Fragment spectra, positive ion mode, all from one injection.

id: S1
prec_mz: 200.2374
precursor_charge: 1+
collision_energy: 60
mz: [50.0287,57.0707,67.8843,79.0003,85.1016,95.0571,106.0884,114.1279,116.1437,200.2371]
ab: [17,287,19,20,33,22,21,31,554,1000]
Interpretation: The ion is C13H30N+. It comes off at 9.8 min.
Peak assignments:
- 57.0707 = C4H9+
- 85.1016 = C6H13+
- 114.1279 = C7H16N+
- 116.1437 = C7H18N+
- 200.2371 = C13H30N+ precursor

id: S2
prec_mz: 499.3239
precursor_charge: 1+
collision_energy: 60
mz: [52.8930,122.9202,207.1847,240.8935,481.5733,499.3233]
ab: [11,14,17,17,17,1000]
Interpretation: Unknown. It comes off at 9.9 min.

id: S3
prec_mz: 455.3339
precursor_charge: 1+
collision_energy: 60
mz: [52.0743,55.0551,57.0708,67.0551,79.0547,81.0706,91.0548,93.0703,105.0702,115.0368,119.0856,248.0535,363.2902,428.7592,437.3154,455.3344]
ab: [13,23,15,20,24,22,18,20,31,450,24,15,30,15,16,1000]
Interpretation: Likely formula C24H48O6 ([M+Na]+, ion C24H48NaO6+). It comes off at 9.9 min.
Peak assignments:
- 55.0551 = C4H7+
- 67.0551 = C5H7+
- 79.0547 = C6H7+
- 81.0706 = C6H9+
- 93.0703 = C7H9+
- 105.0702 = C8H9+
- 115.0368 = C3H8NaO3+
- 119.0856 = C9H11+
- 363.2902 = C23H39O3+
- 455.3344 = C24H48NaO6+ precursor

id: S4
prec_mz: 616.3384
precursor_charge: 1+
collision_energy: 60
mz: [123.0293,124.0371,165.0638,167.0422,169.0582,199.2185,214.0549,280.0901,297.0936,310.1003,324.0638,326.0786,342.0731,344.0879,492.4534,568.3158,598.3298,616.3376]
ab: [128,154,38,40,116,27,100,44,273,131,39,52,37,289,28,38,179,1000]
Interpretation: No annotation. It comes off at 9.9 min.

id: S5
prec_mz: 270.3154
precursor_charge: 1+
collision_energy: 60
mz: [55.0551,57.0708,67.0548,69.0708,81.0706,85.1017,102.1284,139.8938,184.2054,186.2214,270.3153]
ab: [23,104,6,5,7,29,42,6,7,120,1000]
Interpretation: The ion is C18H40N+. It comes off at 10.0 min.
Peak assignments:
- 55.0551 = C4H7+
- 57.0708 = C4H9+
- 69.0708 = C5H9+
- 85.1017 = C6H13+
- 102.1284 = C6H16N+
- 186.2214 = C12H28N+
- 270.3153 = C18H40N+ precursor

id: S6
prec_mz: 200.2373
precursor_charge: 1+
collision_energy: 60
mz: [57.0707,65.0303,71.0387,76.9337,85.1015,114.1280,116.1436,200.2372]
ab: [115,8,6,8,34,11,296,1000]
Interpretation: The ion is C13H30N+. Likely class: Organonitrogen compounds. It comes off at 10.0 min.
Peak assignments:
- 57.0707 = C4H9+
- 85.1015 = C6H13+
- 116.1436 = C7H18N+
- 200.2372 = C13H30N+ precursor

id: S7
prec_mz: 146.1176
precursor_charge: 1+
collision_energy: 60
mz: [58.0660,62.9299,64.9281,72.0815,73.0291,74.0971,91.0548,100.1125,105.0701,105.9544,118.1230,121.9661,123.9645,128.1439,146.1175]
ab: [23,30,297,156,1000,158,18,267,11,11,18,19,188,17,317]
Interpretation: The ion is C7H16NO2+. It comes off at 10.1 min.
Peak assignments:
- 72.0815 = C4H10N+
- 73.0291 = C3H5O2+
- 74.0971 = C4H12N+
- 100.1125 = C6H14N+
- 146.1175 = C7H16NO2+ precursor

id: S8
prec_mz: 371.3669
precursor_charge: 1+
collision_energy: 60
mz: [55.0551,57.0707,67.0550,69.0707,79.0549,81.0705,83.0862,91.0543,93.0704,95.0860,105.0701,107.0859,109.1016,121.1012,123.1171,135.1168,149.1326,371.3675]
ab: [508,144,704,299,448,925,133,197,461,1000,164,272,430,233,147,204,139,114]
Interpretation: The ion is C27H47+. It comes off at 10.1 min.
Peak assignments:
- 55.0551 = C4H7+
- 57.0707 = C4H9+
- 67.0550 = C5H7+
- 69.0707 = C5H9+
- 79.0549 = C6H7+
- 81.0705 = C6H9+
- 83.0862 = C6H11+
- 91.0543 = C7H7+
- 93.0704 = C7H9+
- 95.0860 = C7H11+
- 105.0701 = C8H9+
- 107.0859 = C8H11+
- 109.1016 = C8H13+
- 121.1012 = C9H13+
- 123.1171 = C9H15+
- 135.1168 = C10H15+
- 149.1326 = C11H17+
- 371.3675 = C27H47+ precursor

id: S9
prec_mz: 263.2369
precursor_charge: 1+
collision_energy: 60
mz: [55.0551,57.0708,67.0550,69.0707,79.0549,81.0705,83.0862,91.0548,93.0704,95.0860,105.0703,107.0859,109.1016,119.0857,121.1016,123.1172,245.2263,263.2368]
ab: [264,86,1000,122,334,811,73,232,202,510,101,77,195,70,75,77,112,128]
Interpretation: The ion is C18H31O+. Possibly formed in the source. It comes off at 10.1 min.
Peak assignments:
- 55.0551 = C4H7+
- 57.0708 = C4H9+
- 67.0550 = C5H7+
- 69.0707 = C5H9+
- 79.0549 = C6H7+
- 81.0705 = C6H9+
- 83.0862 = C6H11+
- 91.0548 = C7H7+
- 93.0704 = C7H9+
- 95.0860 = C7H11+
- 105.0703 = C8H9+
- 107.0859 = C8H11+
- 109.1016 = C8H13+
- 119.0857 = C9H11+
- 121.1016 = C9H13+
- 123.1172 = C9H15+
- 263.2368 = C18H31O+ precursor

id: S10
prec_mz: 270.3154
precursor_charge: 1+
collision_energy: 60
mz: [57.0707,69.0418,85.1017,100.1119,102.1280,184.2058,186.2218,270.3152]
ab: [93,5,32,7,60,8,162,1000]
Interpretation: The ion is C18H40N+. Likely class: Organonitrogen compounds. It comes off at 10.1 min.
Peak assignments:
- 57.0707 = C4H9+
- 85.1017 = C6H13+
- 100.1119 = C6H14N+
- 102.1280 = C6H16N+
- 184.2058 = C12H26N+
- 186.2218 = C12H28N+
- 270.3152 = C18H40N+ precursor

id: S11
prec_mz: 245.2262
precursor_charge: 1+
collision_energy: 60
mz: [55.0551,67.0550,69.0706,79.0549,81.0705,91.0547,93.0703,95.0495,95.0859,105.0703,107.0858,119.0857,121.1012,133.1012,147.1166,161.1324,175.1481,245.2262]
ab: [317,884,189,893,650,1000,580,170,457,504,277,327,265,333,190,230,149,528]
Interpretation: The ion is C18H29+. Possibly formed in the source. It comes off at 10.1 min.
Peak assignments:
- 55.0551 = C4H7+
- 67.0550 = C5H7+
- 69.0706 = C5H9+
- 79.0549 = C6H7+
- 81.0705 = C6H9+
- 91.0547 = C7H7+
- 93.0703 = C7H9+
- 95.0859 = C7H11+
- 105.0703 = C8H9+
- 107.0858 = C8H11+
- 119.0857 = C9H11+
- 121.1012 = C9H13+
- 133.1012 = C10H13+
- 147.1166 = C11H15+
- 161.1324 = C12H17+
- 175.1481 = C13H19+
- 245.2262 = C18H29+ precursor

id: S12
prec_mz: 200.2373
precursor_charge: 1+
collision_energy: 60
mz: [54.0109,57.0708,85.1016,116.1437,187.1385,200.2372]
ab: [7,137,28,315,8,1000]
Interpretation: The ion is C13H30N+. It comes off at 10.2 min.
Peak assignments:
- 57.0708 = C4H9+
- 85.1016 = C6H13+
- 116.1437 = C7H18N+
- 200.2372 = C13H30N+ precursor

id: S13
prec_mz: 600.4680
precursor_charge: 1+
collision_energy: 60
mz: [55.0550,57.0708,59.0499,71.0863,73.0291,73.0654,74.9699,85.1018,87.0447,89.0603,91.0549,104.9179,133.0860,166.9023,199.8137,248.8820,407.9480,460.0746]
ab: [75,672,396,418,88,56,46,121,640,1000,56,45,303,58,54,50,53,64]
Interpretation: [M+NH4]+ of C30H62O10: Polidocanol, CCCCCCCCCCCCOCCOCCOCCOCCOCCOCCOCCOCCOCCO, or an isomer much like it. Likely class: Organooxygen compounds. It comes off at 10.2 min.
Ranked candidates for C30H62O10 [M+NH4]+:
- Polidocanol, CCCCCCCCCCCCOCCOCCOCCOCCOCCOCCOCCOCCOCCO: 0.43
- other: 0.57
Peak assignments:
- 55.0550 = C4H7+
- 57.0708 = C4H9+
- 59.0499 = C3H7O+
- 71.0863 = C5H11+
- 73.0291 = C3H5O2+
- 73.0654 = C4H9O+
- 85.1018 = C6H13+
- 87.0447 = C4H7O2+
- 89.0603 = C4H9O2+
- 91.0549 = C7H7+
- 133.0860 = C6H13O3+

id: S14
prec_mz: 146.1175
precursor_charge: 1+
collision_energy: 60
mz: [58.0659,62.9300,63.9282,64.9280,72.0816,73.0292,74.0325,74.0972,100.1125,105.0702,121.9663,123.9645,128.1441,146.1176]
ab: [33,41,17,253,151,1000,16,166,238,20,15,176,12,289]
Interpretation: The ion is C7H16NO2+. It comes off at 10.2 min.
Peak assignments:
- 72.0816 = C4H10N+
- 73.0292 = C3H5O2+
- 74.0972 = C4H12N+
- 100.1125 = C6H14N+
- 146.1176 = C7H16NO2+ precursor

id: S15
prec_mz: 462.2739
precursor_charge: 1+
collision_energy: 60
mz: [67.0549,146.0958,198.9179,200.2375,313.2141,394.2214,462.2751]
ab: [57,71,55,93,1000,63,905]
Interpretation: Unknown. It comes off at 10.2 min.

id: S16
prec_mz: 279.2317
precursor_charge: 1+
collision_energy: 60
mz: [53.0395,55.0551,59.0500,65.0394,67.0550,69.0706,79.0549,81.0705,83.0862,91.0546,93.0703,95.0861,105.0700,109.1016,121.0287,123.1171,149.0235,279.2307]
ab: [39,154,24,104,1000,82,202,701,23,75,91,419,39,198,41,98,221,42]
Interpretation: The ion is C18H31O2+. It comes off at 10.3 min.
Peak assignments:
- 55.0551 = C4H7+
- 65.0394 = C5H5+
- 67.0550 = C5H7+
- 69.0706 = C5H9+
- 79.0549 = C6H7+
- 81.0705 = C6H9+
- 91.0546 = C7H7+
- 93.0703 = C7H9+
- 95.0861 = C7H11+
- 109.1016 = C8H13+
- 123.1171 = C9H15+
- 279.2307 = C18H31O2+ precursor

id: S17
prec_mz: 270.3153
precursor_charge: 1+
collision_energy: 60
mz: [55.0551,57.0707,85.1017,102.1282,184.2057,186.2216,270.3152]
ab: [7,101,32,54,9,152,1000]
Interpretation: The ion is C18H40N+. Likely class: Organonitrogen compounds. It comes off at 10.3 min.
Peak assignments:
- 55.0551 = C4H7+
- 57.0707 = C4H9+
- 85.1017 = C6H13+
- 102.1282 = C6H16N+
- 186.2216 = C12H28N+
- 270.3152 = C18H40N+ precursor

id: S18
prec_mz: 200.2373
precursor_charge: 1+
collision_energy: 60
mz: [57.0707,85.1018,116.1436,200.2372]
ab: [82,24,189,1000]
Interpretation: The ion is C13H30N+. It comes off at 10.3 min.
Peak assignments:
- 57.0707 = C4H9+
- 85.1018 = C6H13+
- 116.1436 = C7H18N+
- 200.2372 = C13H30N+ precursor

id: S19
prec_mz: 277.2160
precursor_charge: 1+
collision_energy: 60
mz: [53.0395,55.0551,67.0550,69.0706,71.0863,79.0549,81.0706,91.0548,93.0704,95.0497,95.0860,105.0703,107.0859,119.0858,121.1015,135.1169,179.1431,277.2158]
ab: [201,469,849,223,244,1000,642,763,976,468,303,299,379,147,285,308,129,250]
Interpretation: The ion is C18H29O2+. Possibly formed in the source. It comes off at 10.3 min.
Peak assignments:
- 53.0395 = C4H5+
- 55.0551 = C4H7+
- 67.0550 = C5H7+
- 69.0706 = C5H9+
- 71.0863 = C5H11+
- 79.0549 = C6H7+
- 81.0706 = C6H9+
- 91.0548 = C7H7+
- 93.0704 = C7H9+
- 95.0497 = C6H7O+
- 95.0860 = C7H11+
- 105.0703 = C8H9+
- 107.0859 = C8H11+
- 119.0858 = C9H11+
- 121.1015 = C9H13+
- 135.1169 = C10H15+
- 179.1431 = C12H19O+
- 277.2158 = C18H29O2+ precursor

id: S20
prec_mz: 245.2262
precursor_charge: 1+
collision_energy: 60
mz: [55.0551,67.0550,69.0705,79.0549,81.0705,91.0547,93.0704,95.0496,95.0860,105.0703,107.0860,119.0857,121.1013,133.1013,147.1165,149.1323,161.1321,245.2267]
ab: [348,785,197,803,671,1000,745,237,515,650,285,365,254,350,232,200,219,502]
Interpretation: The ion is C18H29+. Possibly formed in the source. It comes off at 10.4 min.
Peak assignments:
- 55.0551 = C4H7+
- 67.0550 = C5H7+
- 69.0705 = C5H9+
- 79.0549 = C6H7+
- 81.0705 = C6H9+
- 91.0547 = C7H7+
- 93.0704 = C7H9+
- 95.0860 = C7H11+
- 105.0703 = C8H9+
- 107.0860 = C8H11+
- 119.0857 = C9H11+
- 121.1013 = C9H13+
- 133.1013 = C10H13+
- 147.1165 = C11H15+
- 149.1323 = C11H17+
- 245.2267 = C18H29+ precursor

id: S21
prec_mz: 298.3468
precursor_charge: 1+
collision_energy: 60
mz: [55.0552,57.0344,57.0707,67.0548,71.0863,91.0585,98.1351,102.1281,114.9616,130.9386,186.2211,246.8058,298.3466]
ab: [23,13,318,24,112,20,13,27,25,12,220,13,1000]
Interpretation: The ion is C20H44N+. It comes off at 10.4 min.
Peak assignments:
- 55.0552 = C4H7+
- 57.0707 = C4H9+
- 71.0863 = C5H11+
- 102.1281 = C6H16N+
- 298.3466 = C20H44N+ precursor

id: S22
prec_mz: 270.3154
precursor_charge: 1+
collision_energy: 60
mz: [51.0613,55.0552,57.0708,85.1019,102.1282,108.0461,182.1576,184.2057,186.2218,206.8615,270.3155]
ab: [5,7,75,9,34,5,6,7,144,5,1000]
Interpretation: The ion is C18H40N+. It comes off at 10.5 min.
Peak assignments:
- 55.0552 = C4H7+
- 57.0708 = C4H9+
- 85.1019 = C6H13+
- 102.1282 = C6H16N+
- 186.2218 = C12H28N+
- 270.3155 = C18H40N+ precursor

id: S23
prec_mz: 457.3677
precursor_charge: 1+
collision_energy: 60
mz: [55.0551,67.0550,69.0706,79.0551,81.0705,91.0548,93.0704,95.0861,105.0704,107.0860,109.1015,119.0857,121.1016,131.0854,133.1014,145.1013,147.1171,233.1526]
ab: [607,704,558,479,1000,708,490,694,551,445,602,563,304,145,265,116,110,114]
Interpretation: Likely formula C30H48O3 ([M+H]+, ion C30H49O3+). It comes off at 10.5 min.
Peak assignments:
- 55.0551 = C4H7+
- 67.0550 = C5H7+
- 69.0706 = C5H9+
- 79.0551 = C6H7+
- 81.0705 = C6H9+
- 91.0548 = C7H7+
- 93.0704 = C7H9+
- 95.0861 = C7H11+
- 105.0704 = C8H9+
- 107.0860 = C8H11+
- 109.1015 = C8H13+
- 119.0857 = C9H11+
- 121.1016 = C9H13+
- 131.0854 = C10H11+
- 133.1014 = C10H13+
- 145.1013 = C11H13+
- 147.1171 = C11H15+

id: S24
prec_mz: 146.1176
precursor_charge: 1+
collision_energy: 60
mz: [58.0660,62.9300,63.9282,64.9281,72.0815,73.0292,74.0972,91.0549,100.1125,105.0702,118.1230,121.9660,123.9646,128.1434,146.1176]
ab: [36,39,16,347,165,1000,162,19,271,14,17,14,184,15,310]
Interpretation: The ion is C7H16NO2+. It comes off at 10.5 min.
Peak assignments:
- 72.0815 = C4H10N+
- 73.0292 = C3H5O2+
- 74.0972 = C4H12N+
- 100.1125 = C6H14N+
- 146.1176 = C7H16NO2+ precursor

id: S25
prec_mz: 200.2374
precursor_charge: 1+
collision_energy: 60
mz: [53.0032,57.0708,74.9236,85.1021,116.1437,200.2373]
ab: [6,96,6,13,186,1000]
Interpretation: The ion is C13H30N+. It comes off at 10.5 min.
Peak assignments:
- 57.0708 = C4H9+
- 85.1021 = C6H13+
- 116.1437 = C7H18N+
- 200.2373 = C13H30N+ precursor

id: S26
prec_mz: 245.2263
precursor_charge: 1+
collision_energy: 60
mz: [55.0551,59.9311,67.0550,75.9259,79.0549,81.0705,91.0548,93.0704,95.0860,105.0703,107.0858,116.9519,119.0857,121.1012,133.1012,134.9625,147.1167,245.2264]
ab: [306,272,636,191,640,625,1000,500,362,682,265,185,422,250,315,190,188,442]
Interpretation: The ion is C18H29+. It comes off at 10.6 min.
Peak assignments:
- 55.0551 = C4H7+
- 67.0550 = C5H7+
- 79.0549 = C6H7+
- 81.0705 = C6H9+
- 91.0548 = C7H7+
- 93.0704 = C7H9+
- 95.0860 = C7H11+
- 105.0703 = C8H9+
- 107.0858 = C8H11+
- 119.0857 = C9H11+
- 121.1012 = C9H13+
- 133.1012 = C10H13+
- 147.1167 = C11H15+
- 245.2264 = C18H29+ precursor

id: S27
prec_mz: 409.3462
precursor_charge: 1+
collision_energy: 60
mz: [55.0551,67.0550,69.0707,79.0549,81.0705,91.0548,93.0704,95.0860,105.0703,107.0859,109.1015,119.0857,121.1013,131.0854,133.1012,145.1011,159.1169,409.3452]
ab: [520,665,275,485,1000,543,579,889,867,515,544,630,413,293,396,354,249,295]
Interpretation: The ion is C29H45O+. It comes off at 10.6 min.
Peak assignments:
- 55.0551 = C4H7+
- 67.0550 = C5H7+
- 69.0707 = C5H9+
- 79.0549 = C6H7+
- 81.0705 = C6H9+
- 91.0548 = C7H7+
- 93.0704 = C7H9+
- 95.0860 = C7H11+
- 105.0703 = C8H9+
- 107.0859 = C8H11+
- 109.1015 = C8H13+
- 119.0857 = C9H11+
- 121.1013 = C9H13+
- 131.0854 = C10H11+
- 133.1012 = C10H13+
- 145.1011 = C11H13+
- 159.1169 = C12H15+
- 409.3452 = C29H45O+ precursor

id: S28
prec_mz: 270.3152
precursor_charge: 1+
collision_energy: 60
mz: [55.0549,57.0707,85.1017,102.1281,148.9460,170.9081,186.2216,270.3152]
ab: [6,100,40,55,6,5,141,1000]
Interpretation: The ion is C18H40N+. It comes off at 10.7 min.
Peak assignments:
- 55.0549 = C4H7+
- 57.0707 = C4H9+
- 85.1017 = C6H13+
- 102.1281 = C6H16N+
- 186.2216 = C12H28N+
- 270.3152 = C18H40N+ precursor

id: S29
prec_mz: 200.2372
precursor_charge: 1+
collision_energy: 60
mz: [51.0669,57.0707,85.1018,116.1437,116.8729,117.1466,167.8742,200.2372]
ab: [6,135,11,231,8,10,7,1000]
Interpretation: The ion is C13H30N+. It comes off at 10.7 min.
Peak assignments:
- 57.0707 = C4H9+
- 85.1018 = C6H13+
- 116.1437 = C7H18N+
- 200.2372 = C13H30N+ precursor

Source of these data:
Organism or sample type: Rattus norvegicus
MS platform: Thermo Q Exactive Orbitrap
Time: 2 weeks
Dose: 100 mg/kg body weight
Material: feces
Health: CCl4-induced liver fibrosis
Run details: concentration: 100 mg/kg (body weight); treatment: 40% CCl4 + corn oil(Two times each week)
Data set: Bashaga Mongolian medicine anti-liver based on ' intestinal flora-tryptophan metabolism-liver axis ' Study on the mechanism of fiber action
